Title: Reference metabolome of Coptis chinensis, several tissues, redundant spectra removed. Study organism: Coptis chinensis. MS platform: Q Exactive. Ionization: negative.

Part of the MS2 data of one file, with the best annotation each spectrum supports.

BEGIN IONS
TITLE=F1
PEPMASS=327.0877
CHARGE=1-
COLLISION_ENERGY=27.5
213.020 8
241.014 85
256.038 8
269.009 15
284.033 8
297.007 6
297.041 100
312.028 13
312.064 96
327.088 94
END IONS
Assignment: Ion C18H15O6-, likely [M-H]- of C18H16O6; structure open.
Ranked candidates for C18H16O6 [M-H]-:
- COc1cc2c(c3oc(=O)c4c(c13)CCC4=O)C1CCOC1(C)O2 (0.07)
- 2,8-dihydroxy-1,6-dimethoxy-3-prop-2-enylxanthen-9-one, C=CCc1cc2oc3cc(OC)cc(O)c3c(=O)c2c(OC)c1O (0.05)
- not listed (0.88)

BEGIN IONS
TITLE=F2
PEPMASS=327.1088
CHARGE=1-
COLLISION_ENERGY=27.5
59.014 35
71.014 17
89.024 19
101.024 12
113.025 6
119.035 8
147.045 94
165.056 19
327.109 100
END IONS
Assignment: Ion C15H19O8-, likely [M-H]- of C15H20O8; structure open.
Ranked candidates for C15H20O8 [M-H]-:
- O=C(O)C(Cc1ccccc1)OC1OC(CO)C(O)C(O)C1O (in silico) (0.22)
- not listed (0.78)

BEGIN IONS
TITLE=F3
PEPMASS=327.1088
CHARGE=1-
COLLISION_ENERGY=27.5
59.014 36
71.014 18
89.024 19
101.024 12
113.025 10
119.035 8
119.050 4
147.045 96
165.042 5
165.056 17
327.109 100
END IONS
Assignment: Ion C15H19O8-, likely [M-H]- of C15H20O8; structure open.
Ranked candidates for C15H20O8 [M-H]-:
- O=C(O)C(Cc1ccccc1)OC1OC(CO)C(O)C(O)C1O (in silico) (0.22)
- not listed (0.78)

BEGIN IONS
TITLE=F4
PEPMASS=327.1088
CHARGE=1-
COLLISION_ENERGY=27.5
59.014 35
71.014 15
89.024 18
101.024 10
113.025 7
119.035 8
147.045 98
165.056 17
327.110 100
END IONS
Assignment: Ion C15H19O8-, likely [M-H]- of C15H20O8; structure open.
Ranked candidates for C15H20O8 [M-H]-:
- O=C(O)C(Cc1ccccc1)OC1OC(CO)C(O)C(O)C1O (in silico) (0.22)
- not listed (0.78)

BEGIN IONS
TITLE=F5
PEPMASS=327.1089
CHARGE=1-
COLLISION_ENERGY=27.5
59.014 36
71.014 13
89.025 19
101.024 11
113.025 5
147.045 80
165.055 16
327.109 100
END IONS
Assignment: Ion C15H19O8-, likely [M-H]- of C15H20O8; structure open.
Ranked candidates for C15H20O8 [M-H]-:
- O=C(O)C(Cc1ccccc1)OC1OC(CO)C(O)C(O)C1O (in silico) (0.22)
- not listed (0.78)

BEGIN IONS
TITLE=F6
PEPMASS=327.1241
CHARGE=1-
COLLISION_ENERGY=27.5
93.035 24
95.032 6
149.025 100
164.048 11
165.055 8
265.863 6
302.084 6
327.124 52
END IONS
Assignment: Ion formula C19H19O5-; adduct and structure open.
Ranked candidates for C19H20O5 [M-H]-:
- CC(C)=CCc1cc(O)ccc1OC(=O)c1c(C)cc(O)cc1O (0.13)
- Aspergiside A, CC=C(C)c1cc(O)c(C)c(OC(=O)c2c(C)cc(O)cc2O)c1 (0.05)
- not listed (0.82)

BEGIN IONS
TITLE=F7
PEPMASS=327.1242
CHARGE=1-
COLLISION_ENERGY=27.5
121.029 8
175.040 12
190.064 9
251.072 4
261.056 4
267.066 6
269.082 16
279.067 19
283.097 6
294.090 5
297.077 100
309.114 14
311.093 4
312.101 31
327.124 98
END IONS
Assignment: Ion C19H19O5-, likely [M-H]- of C19H20O5; structure open.

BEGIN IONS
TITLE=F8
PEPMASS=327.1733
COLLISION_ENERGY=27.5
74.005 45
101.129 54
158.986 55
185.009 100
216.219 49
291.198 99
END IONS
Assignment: Not annotated.

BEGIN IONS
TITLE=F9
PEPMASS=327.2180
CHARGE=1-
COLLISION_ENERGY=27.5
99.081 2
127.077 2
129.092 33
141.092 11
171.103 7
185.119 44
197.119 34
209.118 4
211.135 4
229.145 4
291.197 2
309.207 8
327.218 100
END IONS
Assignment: Ion formula C18H31O5-; adduct and structure open.

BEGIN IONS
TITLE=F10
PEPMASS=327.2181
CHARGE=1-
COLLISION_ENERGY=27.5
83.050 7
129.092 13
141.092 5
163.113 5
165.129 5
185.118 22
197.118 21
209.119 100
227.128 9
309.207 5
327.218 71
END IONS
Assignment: Ion C18H31O5-, likely [M-H]- of C18H32O5; structure open. Class: Fatty Acyls.

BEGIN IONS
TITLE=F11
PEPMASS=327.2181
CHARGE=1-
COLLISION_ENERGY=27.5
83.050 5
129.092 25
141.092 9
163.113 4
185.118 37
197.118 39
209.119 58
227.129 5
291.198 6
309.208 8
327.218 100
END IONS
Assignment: Ion formula C18H31O5-; adduct and structure open. Class: Fatty Acyls.

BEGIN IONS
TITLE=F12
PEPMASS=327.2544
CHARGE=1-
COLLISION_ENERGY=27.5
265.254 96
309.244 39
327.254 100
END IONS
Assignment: Ion C19H35O4-, likely [M-H]- of C19H36O4; structure open. Class: Fatty Acyls.
Ranked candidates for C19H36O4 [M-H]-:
- Nonadecandioic acid, O=C(O)CCCCCCCCCCCCCCCCCC(=O)O (0.45)
- 4-propan-2-ylhexadecanedioic acid, CC(C)C(CCCCCCCCCCCC(=O)O)CCC(=O)O (0.04)
- not listed (0.51)

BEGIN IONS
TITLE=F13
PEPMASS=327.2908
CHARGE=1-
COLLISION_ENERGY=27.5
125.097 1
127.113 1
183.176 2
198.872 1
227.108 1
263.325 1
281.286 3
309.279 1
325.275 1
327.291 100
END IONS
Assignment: Ion formula C20H39O3-; adduct and structure open. Class: Fatty Acyls.

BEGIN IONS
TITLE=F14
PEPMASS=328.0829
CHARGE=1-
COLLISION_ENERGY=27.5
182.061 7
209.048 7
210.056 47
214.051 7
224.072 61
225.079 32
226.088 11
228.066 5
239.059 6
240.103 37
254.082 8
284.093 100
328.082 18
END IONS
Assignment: Ion formula C17H14NO6-; adduct and structure open.

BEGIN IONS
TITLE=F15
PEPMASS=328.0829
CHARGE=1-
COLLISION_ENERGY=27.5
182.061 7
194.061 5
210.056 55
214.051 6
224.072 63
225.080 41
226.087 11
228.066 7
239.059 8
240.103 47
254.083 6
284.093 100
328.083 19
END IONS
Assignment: Ion formula C17H14NO6-; adduct and structure open.

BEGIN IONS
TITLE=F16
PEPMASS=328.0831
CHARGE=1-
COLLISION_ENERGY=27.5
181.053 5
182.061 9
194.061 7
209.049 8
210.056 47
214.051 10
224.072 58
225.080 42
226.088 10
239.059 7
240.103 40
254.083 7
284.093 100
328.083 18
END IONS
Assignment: Ion formula C17H14NO6-; adduct and structure open.

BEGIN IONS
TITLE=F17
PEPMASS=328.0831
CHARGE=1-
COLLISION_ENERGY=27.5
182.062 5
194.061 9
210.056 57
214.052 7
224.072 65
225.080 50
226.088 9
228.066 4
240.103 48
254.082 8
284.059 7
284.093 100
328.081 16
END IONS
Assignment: Ion formula C17H14NO6-; adduct and structure open.

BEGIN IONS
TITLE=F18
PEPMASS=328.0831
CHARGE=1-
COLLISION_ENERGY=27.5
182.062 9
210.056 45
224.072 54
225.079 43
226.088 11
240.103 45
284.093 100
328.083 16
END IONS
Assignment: Ion formula C17H14NO6-; adduct and structure open.

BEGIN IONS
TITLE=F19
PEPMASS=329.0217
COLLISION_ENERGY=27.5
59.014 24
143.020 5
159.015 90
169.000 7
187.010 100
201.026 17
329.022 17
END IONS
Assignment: Unknown.

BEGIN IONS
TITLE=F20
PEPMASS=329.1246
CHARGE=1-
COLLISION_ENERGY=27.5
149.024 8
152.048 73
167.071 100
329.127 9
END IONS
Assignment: Ion C15H21O8-, likely [M-H]- of C15H22O8; structure open.
Ranked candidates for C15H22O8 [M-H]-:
- COc1cc(CCO)ccc1OC1OC(CO)C(O)C(O)C1O (0.11)
- not listed (0.89)

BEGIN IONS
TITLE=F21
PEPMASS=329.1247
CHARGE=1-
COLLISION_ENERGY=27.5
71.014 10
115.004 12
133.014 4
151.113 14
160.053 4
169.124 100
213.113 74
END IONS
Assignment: Formula C15H22O8 ([M-H]-), rings plus double bonds: 5. No structure assigned.

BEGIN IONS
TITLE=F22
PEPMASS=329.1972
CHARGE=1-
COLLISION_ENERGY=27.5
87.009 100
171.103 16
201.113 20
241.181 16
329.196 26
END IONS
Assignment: Ion formula probably C17H29O6-.
